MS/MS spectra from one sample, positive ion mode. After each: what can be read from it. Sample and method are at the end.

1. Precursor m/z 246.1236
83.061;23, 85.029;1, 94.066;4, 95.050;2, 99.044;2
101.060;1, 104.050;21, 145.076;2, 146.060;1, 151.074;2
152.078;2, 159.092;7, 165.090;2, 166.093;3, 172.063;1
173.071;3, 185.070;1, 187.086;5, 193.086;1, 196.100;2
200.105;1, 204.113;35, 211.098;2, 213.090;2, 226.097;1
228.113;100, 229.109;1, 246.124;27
4-Acetamidoantipyrine, C13H15N3O2, [M+H]+, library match (level 2). SMILES n1(C)c(C)c(NC(C)=O)c(=O)n1-c1ccccc1. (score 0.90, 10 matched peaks). RT 3.4 min.
Assigned peaks: 83.061 C4H7N2+; 94.066 C6H8N+; 104.050 C7H6N+; 145.076 C9H9N2+; 159.092 C10H11N2+; 173.071 C10H9N2O+; 187.086 C11H11N2O+ (*c1c(C)n(C)n(-c2ccccc2)c1=O); 204.113 C11H14N3O+; 228.113 C13H14N3O+; 246.124 C13H16N3O2+ (precursor)

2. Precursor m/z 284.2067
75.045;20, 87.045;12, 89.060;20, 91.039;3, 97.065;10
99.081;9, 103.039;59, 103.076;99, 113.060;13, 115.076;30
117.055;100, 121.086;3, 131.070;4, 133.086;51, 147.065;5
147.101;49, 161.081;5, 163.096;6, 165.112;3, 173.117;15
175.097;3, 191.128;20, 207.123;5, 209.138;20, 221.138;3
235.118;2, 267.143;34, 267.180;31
Likely formula C12H26O6 ([M+NH4]+, ion C12H30NO6+). (p = 0.97). RT 3.4 min.
Assigned peaks: 75.045 C3H7O2+; 87.045 C4H7O2+; 89.060 C4H9O2+; 97.065 C6H9O+; 99.081 C6H11O+; 103.039 C4H7O3+; 103.076 C5H11O2+; 113.060 C6H9O2+; 115.076 C6H11O2+; 117.055 C5H9O3+; 131.070 C6H11O3+; 133.086 C6H13O3+; 147.065 C6H11O4+; 147.101 C7H15O3+; 173.117 C9H17O3+; 191.128 C9H19O4+; 207.123 C9H19O5+; 209.138 C9H21O5+

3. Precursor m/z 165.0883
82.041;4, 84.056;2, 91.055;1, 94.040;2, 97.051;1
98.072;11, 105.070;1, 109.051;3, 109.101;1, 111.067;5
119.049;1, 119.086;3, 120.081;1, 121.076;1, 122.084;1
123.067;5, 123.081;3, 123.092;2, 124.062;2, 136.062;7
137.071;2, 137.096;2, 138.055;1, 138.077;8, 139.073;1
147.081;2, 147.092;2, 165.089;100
Best ion formula, uncertain: C6H9N6+. (p = 0.67). RT 3.4 min.
Assigned peaks: 82.041 C3H4N3+; 84.056 C3H6N3+; 94.040 C4H4N3+; 98.072 C4H8N3+; 109.051 C4H5N4+; 111.067 C4H7N4+; 123.067 C5H7N4+; 136.062 C5H6N5+; 137.071 C5H7N5+•; 138.077 C5H8N5+; 165.089 C6H9N6+ (precursor)

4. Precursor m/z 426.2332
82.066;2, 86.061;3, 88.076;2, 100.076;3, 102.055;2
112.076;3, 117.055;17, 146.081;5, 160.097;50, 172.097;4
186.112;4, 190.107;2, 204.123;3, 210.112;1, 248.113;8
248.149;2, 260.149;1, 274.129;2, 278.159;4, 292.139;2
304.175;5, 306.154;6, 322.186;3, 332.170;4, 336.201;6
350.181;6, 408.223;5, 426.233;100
Best ion formula, uncertain: C18H36NO10+. (p = 0.75). RT 3.5 min.
Assigned peaks: 86.061 C4H8NO+; 100.076 C5H10NO+; 112.076 C6H10NO+; 117.055 C5H9O3+; 146.081 C6H12NO3+; 160.097 C7H14NO3+; 172.097 C8H14NO3+; 186.112 C9H16NO3+; 204.123 C9H18NO4+; 248.113 C10H18NO6+; 278.159 C12H24NO6+; 304.175 C14H26NO6+; 306.154 C13H24NO7+; 322.186 C14H28NO7+; 332.170 C15H26NO7+; 336.201 C15H30NO7+; 350.181 C15H28NO8+; 408.223 C18H34NO9+; 426.233 C18H36NO10+ (precursor)

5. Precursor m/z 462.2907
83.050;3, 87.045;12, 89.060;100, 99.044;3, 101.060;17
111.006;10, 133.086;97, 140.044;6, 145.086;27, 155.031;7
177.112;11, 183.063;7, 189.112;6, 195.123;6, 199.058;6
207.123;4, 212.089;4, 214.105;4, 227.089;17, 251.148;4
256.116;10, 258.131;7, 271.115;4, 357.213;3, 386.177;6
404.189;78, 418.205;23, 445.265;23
Likely formula C19H40O11 ([M+NH4]+, ion C19H44NO11+). (p = 0.93). RT 3.5 min.
Assigned peaks: 87.045 C4H7O2+; 89.060 C4H9O2+; 101.060 C5H9O2+; 133.086 C6H13O3+; 145.086 C7H13O3+; 177.112 C8H17O4+; 189.112 C9H17O4+; 195.123 C8H19O5+; 445.265 C19H41O11+

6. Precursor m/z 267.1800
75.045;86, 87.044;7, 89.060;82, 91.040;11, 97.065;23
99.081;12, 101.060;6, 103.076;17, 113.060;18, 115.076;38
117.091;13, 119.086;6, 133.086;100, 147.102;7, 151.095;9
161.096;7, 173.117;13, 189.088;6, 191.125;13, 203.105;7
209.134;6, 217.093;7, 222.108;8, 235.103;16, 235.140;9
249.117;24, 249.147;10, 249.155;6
Likely formula C12H26O6 ([M+H]+, ion C12H27O6+). (p = 0.97). RT 3.6 min.
Assigned peaks: 75.045 C3H7O2+; 87.044 C4H7O2+; 89.060 C4H9O2+; 91.040 C3H7O3+; 97.065 C6H9O+; 99.081 C6H11O+; 101.060 C5H9O2+; 103.076 C5H11O2+; 113.060 C6H9O2+; 115.076 C6H11O2+; 117.091 C6H13O2+; 119.086 C9H11+; 133.086 C6H13O3+; 147.102 C7H15O3+; 173.117 C9H17O3+

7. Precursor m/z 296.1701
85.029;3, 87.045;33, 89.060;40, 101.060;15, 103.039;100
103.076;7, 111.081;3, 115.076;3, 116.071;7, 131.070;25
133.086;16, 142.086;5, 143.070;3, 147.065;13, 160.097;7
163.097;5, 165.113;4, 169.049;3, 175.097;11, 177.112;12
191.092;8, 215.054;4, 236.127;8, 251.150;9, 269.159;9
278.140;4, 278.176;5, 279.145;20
The ion is C12H26NO7+. (p = 0.91). RT 3.6 min.
Assigned peaks: 87.045 C4H7O2+; 89.060 C4H9O2+; 101.060 C5H9O2+; 103.039 C4H7O3+; 103.076 C5H11O2+; 131.070 C6H11O3+; 133.086 C6H13O3+; 147.065 C6H11O4+; 160.097 C7H14NO3+; 163.097 C7H15O4+; 175.097 C8H15O4+; 177.112 C8H17O4+; 191.092 C8H15O5+; 251.150 C11H23O6+; 269.159 C11H25O7+; 279.145 C12H23O7+

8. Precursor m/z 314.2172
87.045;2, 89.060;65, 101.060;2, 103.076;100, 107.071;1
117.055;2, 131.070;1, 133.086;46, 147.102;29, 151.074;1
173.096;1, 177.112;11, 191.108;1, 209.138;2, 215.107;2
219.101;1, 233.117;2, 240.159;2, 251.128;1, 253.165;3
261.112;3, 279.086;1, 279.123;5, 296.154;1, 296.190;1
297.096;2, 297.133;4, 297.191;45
Likely formula C13H28O7 ([M+NH4]+, ion C13H32NO7+). (p = 0.99). RT 3.6 min.
Candidates for C13H28O7 [M+NH4]+, with the chance of each: 46% hexaethylene glycol monomethyl ether, COCCOCCOCCOCCOCCOCCO; 54% not listed
Assigned peaks: 89.060 C4H9O2+; 103.076 C5H11O2+; 133.086 C6H13O3+; 147.102 C7H15O3+; 297.191 C13H29O7+

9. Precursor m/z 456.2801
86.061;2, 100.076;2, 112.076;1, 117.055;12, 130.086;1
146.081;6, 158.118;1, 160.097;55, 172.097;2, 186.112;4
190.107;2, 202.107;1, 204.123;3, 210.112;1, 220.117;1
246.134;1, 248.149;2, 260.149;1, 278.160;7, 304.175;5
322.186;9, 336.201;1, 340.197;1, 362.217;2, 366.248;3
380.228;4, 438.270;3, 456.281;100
Best ion formula, uncertain: C20H42NO10+. (p = 0.80). RT 3.6 min.
Assigned peaks: 86.061 C4H8NO+; 117.055 C5H9O3+; 146.081 C6H12NO3+; 160.097 C7H14NO3+; 172.097 C8H14NO3+; 186.112 C9H16NO3+; 204.123 C9H18NO4+; 278.160 C12H24NO6+; 322.186 C14H28NO7+; 366.248 C17H36NO7+; 380.228 C17H34NO8+; 438.270 C20H40NO9+; 456.281 C20H42NO10+ (precursor)

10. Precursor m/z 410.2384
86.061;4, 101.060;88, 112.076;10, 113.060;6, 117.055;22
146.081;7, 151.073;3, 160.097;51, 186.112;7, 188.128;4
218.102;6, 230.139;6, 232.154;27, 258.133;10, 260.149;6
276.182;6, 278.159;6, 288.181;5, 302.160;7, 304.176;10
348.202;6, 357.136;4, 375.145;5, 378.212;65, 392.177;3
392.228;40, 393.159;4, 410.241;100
The ion is best explained as C18H36NO9+. RT 3.7 min.
Assigned peaks: 86.061 C4H8NO+; 101.060 C5H9O2+; 112.076 C6H10NO+; 113.060 C6H9O2+; 117.055 C5H9O3+; 146.081 C6H12NO3+; 160.097 C7H14NO3+; 186.112 C9H16NO3+; 188.128 C9H18NO3+; 218.102 C9H16NO5+; 230.139 C11H20NO4+; 232.154 C11H22NO4+; 260.149 C12H22NO5+; 278.159 C12H24NO6+; 288.181 C14H26NO5+; 304.176 C14H26NO6+; 348.202 C16H30NO7+; 378.212 C17H32NO8+; 392.228 C18H34NO8+; 410.241 C18H36NO9+ (precursor)

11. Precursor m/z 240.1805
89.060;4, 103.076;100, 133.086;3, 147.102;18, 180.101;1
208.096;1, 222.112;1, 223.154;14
Tetraglyme, COCCOCCOCCOCCOC; C10H22O5, [M+NH4]+. No standard was run. Class: Organooxygen compounds. (p = 0.97). RT 3.7 min.
Candidates for C10H22O5 [M+NH4]+, with the chance of each: 97% Tetraglyme, COCCOCCOCCOCCOC; 3% not listed
Assigned peaks: 103.076 C5H11O2+ (*CCOCCOC); 147.102 C7H15O3+ (*CCOCCOCCOC); 223.154 C10H23O5+

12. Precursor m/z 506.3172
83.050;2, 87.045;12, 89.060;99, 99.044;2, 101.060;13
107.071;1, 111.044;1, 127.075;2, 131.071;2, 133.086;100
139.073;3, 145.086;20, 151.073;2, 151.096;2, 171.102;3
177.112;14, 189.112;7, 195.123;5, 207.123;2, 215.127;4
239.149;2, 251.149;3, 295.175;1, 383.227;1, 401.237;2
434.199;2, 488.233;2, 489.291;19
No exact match. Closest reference: undecaethylene glycol, OCCOCCOCCOCCOCCOCCOCCOCCOCCOCCOCCO ([M+NH4]+ 520.3328), shifted by -14.0157 (-CH2). 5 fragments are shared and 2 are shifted. Ion C21H48NO12+, neutral C21H44O12. The formula is firmer than the structure. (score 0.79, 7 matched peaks). RT 3.7 min.
Assigned peaks: 87.045 C4H7O2+; 89.060 C4H9O2+; 131.071 C6H11O3+; 133.086 C6H13O3+; 177.112 C8H17O4+; 207.123 C9H19O5+; 489.291 C21H45O12+

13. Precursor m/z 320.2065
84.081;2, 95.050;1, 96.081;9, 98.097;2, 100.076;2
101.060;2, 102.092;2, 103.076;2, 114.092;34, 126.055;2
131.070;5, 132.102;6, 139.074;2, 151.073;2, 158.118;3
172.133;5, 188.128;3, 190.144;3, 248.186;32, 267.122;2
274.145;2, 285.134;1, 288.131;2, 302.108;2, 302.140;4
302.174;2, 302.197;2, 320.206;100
The ion is C15H30NO6+. (p = 0.93). RT 3.7 min.
Assigned peaks: 84.081 C5H10N+; 95.050 C6H7O+; 96.081 C6H10N+; 98.097 C6H12N+; 100.076 C5H10NO+; 101.060 C5H9O2+; 102.092 C5H12NO+; 103.076 C5H11O2+; 114.092 C6H12NO+; 126.055 C6H8NO2+; 131.070 C6H11O3+; 132.102 C6H14NO2+; 158.118 C8H16NO2+; 172.133 C9H18NO2+; 188.128 C9H18NO3+; 190.144 C9H20NO3+; 248.186 C12H26NO4+; 302.197 C15H28NO5+; 320.206 C15H30NO6+ (precursor)

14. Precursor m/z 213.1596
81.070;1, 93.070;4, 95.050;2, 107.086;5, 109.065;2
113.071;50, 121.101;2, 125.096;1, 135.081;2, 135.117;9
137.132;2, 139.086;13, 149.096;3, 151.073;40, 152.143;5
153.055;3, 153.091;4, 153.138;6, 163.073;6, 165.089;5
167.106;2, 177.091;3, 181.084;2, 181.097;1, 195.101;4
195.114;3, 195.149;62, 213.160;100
Likely formula C11H20N2O2 ([M+H]+, ion C11H21N2O2+). (p = 0.91). RT 3.8 min.
Candidates for C11H20N2O2 [M+H]+, with the chance of each: 33% 4-methyl-5-(6-oxoheptyl)imidazolidin-2-one, CC(=O)CCCCCC1NC(=O)NC1C; 67% not listed
Assigned peaks: 93.070 C7H9+; 107.086 C8H11+; 113.071 C5H9N2O+; 135.081 C9H11O+; 135.117 C10H15+; 139.086 C7H11N2O+; 149.096 C10H13O+; 152.143 C10H18N+; 153.091 C9H13O2+; 153.138 C9H17N2+; 195.149 C11H19N2O+; 213.160 C11H21N2O2+ (precursor)

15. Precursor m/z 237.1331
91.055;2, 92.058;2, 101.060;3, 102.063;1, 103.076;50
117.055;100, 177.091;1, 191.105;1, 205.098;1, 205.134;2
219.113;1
Likely formula C10H20O6 ([M+H]+, ion C10H21O6+). Class: Carboxylic acids and derivatives. (p = 0.99). RT 3.8 min.
Candidates for C10H20O6 [M+H]+, with the chance of each: 39% methyl 2-[2-[2-(2-methoxyethoxy)ethoxy]ethoxy]acetate, COCCOCCOCCOCC(=O)OC; 24% 2-[2-(2-methoxyethoxy)ethoxy]ethyl 2-methoxyacetate, COCCOCCOCCOC(=O)COC; 37% not listed
Assigned peaks: 103.076 C5H11O2+; 117.055 C5H9O3+

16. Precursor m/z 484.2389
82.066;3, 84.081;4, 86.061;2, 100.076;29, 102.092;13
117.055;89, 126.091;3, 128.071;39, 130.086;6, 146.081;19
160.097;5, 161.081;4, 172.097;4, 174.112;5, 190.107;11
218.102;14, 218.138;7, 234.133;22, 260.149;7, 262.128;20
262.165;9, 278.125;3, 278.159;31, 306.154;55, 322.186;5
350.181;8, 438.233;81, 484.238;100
The ion is C20H38NO12+. Class: Carboxylic acids and derivatives. (p = 0.97). RT 3.8 min.
Assigned peaks: 84.081 C5H10N+; 100.076 C5H10NO+; 102.092 C5H12NO+; 117.055 C5H9O3+; 128.071 C6H10NO2+; 130.086 C6H12NO2+; 146.081 C6H12NO3+; 160.097 C7H14NO3+; 161.081 C7H13O4+; 172.097 C8H14NO3+; 174.112 C8H16NO3+; 190.107 C8H16NO4+; 218.102 C9H16NO5+; 234.133 C10H20NO5+; 260.149 C12H22NO5+; 262.128 C11H20NO6+; 262.165 C12H24NO5+; 278.159 C12H24NO6+; 306.154 C13H24NO7+; 322.186 C14H28NO7+; 350.181 C15H28NO8+; 438.233 C19H36NO10+; 484.238 C20H38NO12+ (precursor)

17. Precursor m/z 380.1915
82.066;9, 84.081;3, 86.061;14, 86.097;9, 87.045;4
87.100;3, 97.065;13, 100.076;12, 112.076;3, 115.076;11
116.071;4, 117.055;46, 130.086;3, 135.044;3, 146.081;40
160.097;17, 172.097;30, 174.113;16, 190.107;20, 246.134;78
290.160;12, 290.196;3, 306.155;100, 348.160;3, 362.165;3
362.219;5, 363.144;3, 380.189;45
Likely formula C16H29NO9 ([M+H]+, ion C16H30NO9+). (p = 0.93). RT 3.8 min.
Assigned peaks: 82.066 C5H8N+; 86.061 C4H8NO+; 86.097 C5H12N+; 97.065 C6H9O+; 100.076 C5H10NO+; 115.076 C6H11O2+; 116.071 C5H10NO2+; 117.055 C5H9O3+; 146.081 C6H12NO3+; 160.097 C7H14NO3+; 172.097 C8H14NO3+; 174.113 C8H16NO3+; 190.107 C8H16NO4+; 246.134 C11H20NO5+; 290.160 C13H24NO6+; 306.155 C13H24NO7+; 380.189 C16H30NO9+ (precursor)

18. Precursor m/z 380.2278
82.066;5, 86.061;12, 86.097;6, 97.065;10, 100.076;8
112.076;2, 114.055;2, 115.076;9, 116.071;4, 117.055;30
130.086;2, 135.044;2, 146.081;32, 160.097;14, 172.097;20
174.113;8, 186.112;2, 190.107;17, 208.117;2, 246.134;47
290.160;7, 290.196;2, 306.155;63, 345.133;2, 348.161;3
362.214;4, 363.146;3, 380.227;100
Best ion formula, uncertain: C17H34NO8+. (p = 0.72). RT 3.9 min.
Assigned peaks: 82.066 C5H8N+; 86.061 C4H8NO+; 86.097 C5H12N+; 97.065 C6H9O+; 100.076 C5H10NO+; 115.076 C6H11O2+; 116.071 C5H10NO2+; 117.055 C5H9O3+; 146.081 C6H12NO3+; 160.097 C7H14NO3+; 172.097 C8H14NO3+; 174.113 C8H16NO3+; 190.107 C8H16NO4+; 246.134 C11H20NO5+; 290.160 C13H24NO6+; 306.155 C13H24NO7+; 380.227 C17H34NO8+ (precursor)

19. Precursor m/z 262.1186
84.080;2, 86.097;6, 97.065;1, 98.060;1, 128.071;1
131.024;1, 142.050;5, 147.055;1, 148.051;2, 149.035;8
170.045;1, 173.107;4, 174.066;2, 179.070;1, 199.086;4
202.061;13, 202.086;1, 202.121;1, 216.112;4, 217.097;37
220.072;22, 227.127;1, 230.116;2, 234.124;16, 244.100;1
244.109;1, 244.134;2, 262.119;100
[M+H]+ of Imazapyr (C13H15N3O3); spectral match. CC(C)C1(C)N=C(c2ncccc2C(=O)O)NC1=O. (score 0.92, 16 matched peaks). RT 3.9 min.
Assigned peaks: 86.097 C5H12N+; 97.065 C6H9O+; 147.055 C8H7N2O+; 148.051 C7H6N3O+; 149.035 C7H5N2O2+; 173.107 C11H13N2+; 174.066 C9H8N3O+; 199.086 C12H11N2O+; 202.061 C10H8N3O2+; 217.097 C12H13N2O2+; 220.072 C10H10N3O3+; 234.124 C12H16N3O2+; 244.109 C13H14N3O2+; 262.119 C13H16N3O3+ (precursor)

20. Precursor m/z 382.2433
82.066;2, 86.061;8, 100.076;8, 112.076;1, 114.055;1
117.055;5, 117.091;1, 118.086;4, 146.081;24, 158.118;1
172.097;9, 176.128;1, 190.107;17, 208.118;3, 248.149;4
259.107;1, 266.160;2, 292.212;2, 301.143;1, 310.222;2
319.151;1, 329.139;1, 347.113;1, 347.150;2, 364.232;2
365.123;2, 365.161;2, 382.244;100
Best ion formula, uncertain: C17H36NO8+. Another ion of the same compound would help confirm this. (p = 0.60). RT 4.0 min.
Assigned peaks: 82.066 C5H8N+; 86.061 C4H8NO+; 100.076 C5H10NO+; 112.076 C6H10NO+; 114.055 C5H8NO2+; 117.055 C5H9O3+; 118.086 C5H12NO2+; 146.081 C6H12NO3+; 158.118 C8H16NO2+; 172.097 C8H14NO3+; 190.107 C8H16NO4+; 208.118 C8H18NO5+; 248.149 C11H22NO5+; 266.160 C11H24NO6+; 292.212 C14H30NO5+; 310.222 C14H32NO6+; 382.244 C17H36NO8+ (precursor)

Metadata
Source given for the study: environmental samples
MS platform: Q Exactive
Preparation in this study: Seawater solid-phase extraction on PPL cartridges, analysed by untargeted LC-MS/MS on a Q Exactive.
Material: coastal sea water DOM
Extract: PPL solid-phase extraction
Title: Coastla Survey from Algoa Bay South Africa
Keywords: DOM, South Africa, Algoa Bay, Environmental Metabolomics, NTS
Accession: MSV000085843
